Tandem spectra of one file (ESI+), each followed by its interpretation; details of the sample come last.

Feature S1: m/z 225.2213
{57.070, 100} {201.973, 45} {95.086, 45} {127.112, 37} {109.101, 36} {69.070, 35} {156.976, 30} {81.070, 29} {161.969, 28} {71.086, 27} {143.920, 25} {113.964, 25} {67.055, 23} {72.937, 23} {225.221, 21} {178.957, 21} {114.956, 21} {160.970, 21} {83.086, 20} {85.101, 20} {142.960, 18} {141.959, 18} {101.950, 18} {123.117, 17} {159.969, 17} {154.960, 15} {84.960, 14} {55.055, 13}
Composition C15H29O+; not identified further. Estimated probability 1.00. RT = 6.5 min.
Assigned peaks: 55.055 C4H7+ | 57.070 C4H9+ | 67.055 C5H7+ | 69.070 C5H9+ | 71.086 C5H11+ | 81.070 C6H9+ | 83.086 C6H11+ | 85.101 C6H13+ | 95.086 C7H11+ | 109.101 C8H13+ | 123.117 C9H15+ | 127.112 C8H15O+ (loss of C7H14) | 225.221 C15H29O+ (precursor)

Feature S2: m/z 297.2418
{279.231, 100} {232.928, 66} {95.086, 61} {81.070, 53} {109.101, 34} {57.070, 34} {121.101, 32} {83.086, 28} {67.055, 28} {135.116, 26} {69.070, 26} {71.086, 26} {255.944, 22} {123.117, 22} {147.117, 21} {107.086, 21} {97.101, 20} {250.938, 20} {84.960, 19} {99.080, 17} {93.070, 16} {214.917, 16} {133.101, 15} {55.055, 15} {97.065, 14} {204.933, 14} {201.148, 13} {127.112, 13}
Composition C18H33O3+; not identified further. Estimated probability 1.00. RT = 6.5 min.
Assigned peaks: 55.055 C4H7+ | 57.070 C4H9+ | 67.055 C5H7+ | 69.070 C5H9+ | 71.086 C5H11+ | 81.070 C6H9+ | 83.086 C6H11+ | 93.070 C7H9+ | 95.086 C7H11+ | 97.065 C6H9O+ | 97.101 C7H13+ | 99.080 C6H11O+ | 107.086 C8H11+ | 109.101 C8H13+ | 121.101 C9H13+ | 123.117 C9H15+ | 127.112 C8H15O+ | 133.101 C10H13+ | 135.116 C10H15+ | 147.117 C11H15+ | 201.148 C11H21O3+ (loss of C7H12) | 279.231 C18H31O2+ (loss of H2O)

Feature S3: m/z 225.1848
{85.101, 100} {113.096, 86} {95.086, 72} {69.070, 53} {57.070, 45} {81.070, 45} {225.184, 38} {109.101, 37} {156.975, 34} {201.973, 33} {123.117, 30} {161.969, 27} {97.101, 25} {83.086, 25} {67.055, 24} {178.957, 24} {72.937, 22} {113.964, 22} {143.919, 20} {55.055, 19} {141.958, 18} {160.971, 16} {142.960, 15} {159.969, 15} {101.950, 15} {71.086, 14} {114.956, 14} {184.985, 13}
Composition C14H25O2+; not identified further. Estimated probability 0.99. RT = 6.5 min.
Assigned peaks: 55.055 C4H7+ | 57.070 C4H9+ | 67.055 C5H7+ | 69.070 C5H9+ | 71.086 C5H11+ | 81.070 C6H9+ | 83.086 C6H11+ | 85.101 C6H13+ | 95.086 C7H11+ | 97.101 C7H13+ | 109.101 C8H13+ | 113.096 C7H13O+ | 123.117 C9H15+ | 225.184 C14H25O2+ (precursor)

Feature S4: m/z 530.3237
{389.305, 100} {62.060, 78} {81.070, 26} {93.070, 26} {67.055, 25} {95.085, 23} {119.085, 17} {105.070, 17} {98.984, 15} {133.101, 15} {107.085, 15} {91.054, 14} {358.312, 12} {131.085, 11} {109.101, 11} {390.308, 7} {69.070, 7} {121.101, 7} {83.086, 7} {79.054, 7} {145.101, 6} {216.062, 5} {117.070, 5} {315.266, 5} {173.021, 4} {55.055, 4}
Lipid: LPE 22:4 (C27H48NO7P, [M+H]+). RT = 6.5 min.
Assigned peaks: 55.055 C4H7+ | 62.060 C2H8NO+ | 67.055 C5H7+ | 69.070 C5H9+ | 79.054 C6H7+ | 81.070 C6H9+ | 83.086 C6H11+ | 91.054 C7H7+ | 93.070 C7H9+ | 95.085 C7H11+ | 98.984 H4O4P+ | 105.070 C8H9+ | 107.085 C8H11+ | 109.101 C8H13+ | 117.070 C9H9+ | 119.085 C9H11+ | 121.101 C9H13+ | 131.085 C10H11+ | 133.101 C10H13+ | 145.101 C11H13+ | 173.021 C3H10O6P+ | 216.062 C5H15NO6P+ | 389.305 C25H41O3+

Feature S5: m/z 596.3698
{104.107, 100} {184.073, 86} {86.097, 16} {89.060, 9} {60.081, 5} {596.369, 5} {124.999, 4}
Lipid: LPC 24:6 (C32H54NO7P, [M+H]+). The chain is known only by its carbons and double bonds. RT = 6.5 min.
Assigned peaks: 60.081 C3H10N+ | 86.097 C5H12N+ | 104.107 C5H14NO+ | 124.999 C2H6O4P+ | 184.073 C5H15NO4P+ | 596.369 C32H55NO7P+ (precursor)

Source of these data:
Species: Mus musculus
MS platform: Q Exactive
Sample: strain: C57BL/6N; method: C18 reverse phase, positive mode, Q Exactive; treatment: control (no sleep deprivation); health: healthy; material: serum; extract: methanol-water (4:1)
Title: ONR Primary - plasma
Keywords: sleep, GNPS, plasma, metabolomics
